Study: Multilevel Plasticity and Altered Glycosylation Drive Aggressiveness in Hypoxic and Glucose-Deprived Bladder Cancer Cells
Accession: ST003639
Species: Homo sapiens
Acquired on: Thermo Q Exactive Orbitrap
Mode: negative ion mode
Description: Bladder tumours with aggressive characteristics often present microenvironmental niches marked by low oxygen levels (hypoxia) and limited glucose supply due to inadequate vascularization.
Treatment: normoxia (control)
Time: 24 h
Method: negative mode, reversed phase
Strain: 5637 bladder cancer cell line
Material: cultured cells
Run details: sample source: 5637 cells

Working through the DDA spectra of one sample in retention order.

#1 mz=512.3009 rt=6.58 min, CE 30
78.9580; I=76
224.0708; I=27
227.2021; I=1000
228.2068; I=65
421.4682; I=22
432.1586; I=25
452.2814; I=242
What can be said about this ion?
LPC 14:0, C22H46NO7P, [M+HCOO]-; lysophosphatidylcholine by its class-specific fragments. The spectrum gives chain length, not branching or attachment site.
Annotated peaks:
227.2021: C14H27O2-
452.2814: C21H43NO7P- (loss of C2H4O2)

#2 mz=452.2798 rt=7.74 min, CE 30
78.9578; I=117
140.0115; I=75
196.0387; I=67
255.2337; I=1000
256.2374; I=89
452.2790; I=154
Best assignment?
[M-H]- of LPE 16:0, C21H44NO7P (rule-based lipid annotation).
Annotated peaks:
140.0115: C2H7NO4P-
196.0387: C5H11NO5P-
255.2337: C16H31O2-
452.2790: C21H43NO7P- (precursor)

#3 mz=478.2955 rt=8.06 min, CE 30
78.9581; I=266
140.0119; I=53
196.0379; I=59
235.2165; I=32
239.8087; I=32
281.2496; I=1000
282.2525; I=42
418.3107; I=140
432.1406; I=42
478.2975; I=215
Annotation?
LPE 18:1, C23H46NO7P, [M-H]-; lysophosphatidylethanolamine by its class-specific fragments.
Annotated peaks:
140.0119: C2H7NO4P-
196.0379: C5H11NO5P-
281.2496: C18H33O2-
478.2975: C23H45NO7P- (precursor)

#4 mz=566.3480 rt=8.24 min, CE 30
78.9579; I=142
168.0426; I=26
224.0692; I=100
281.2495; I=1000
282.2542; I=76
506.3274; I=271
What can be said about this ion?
Lipid: LPC 18:1 (C26H52NO7P, [M+HCOO]-). Double-bond position and branching are not determined.
Annotated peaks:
224.0692: C7H15NO5P-
281.2495: C18H33O2-
506.3274: C25H49NO7P- (loss of C2H4O2)

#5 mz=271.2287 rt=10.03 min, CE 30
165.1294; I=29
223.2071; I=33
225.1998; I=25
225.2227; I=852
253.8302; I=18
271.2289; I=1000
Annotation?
Ion formula C16H31O3-; adduct and structure open. (p = 0.97).
Annotated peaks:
225.2227: C15H29O- (loss of CH2O2)
271.2289: C16H31O3- (precursor)

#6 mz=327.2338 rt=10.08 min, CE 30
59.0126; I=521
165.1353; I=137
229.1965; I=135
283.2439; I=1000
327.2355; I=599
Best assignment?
[M-H]- of FA 22:6, C22H32O2. (p = 0.95).
Annotated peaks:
229.1965: C17H25- (loss of C5H6O2)
283.2439: C21H31- (loss of CO2)
327.2355: C22H31O2- (precursor)

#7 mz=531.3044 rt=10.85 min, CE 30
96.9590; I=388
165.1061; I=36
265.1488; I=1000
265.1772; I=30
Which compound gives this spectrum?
Ion formula C24H51O8S2-; adduct and structure open. (p = 0.99).
Annotated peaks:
265.1488: C12H25O4S-
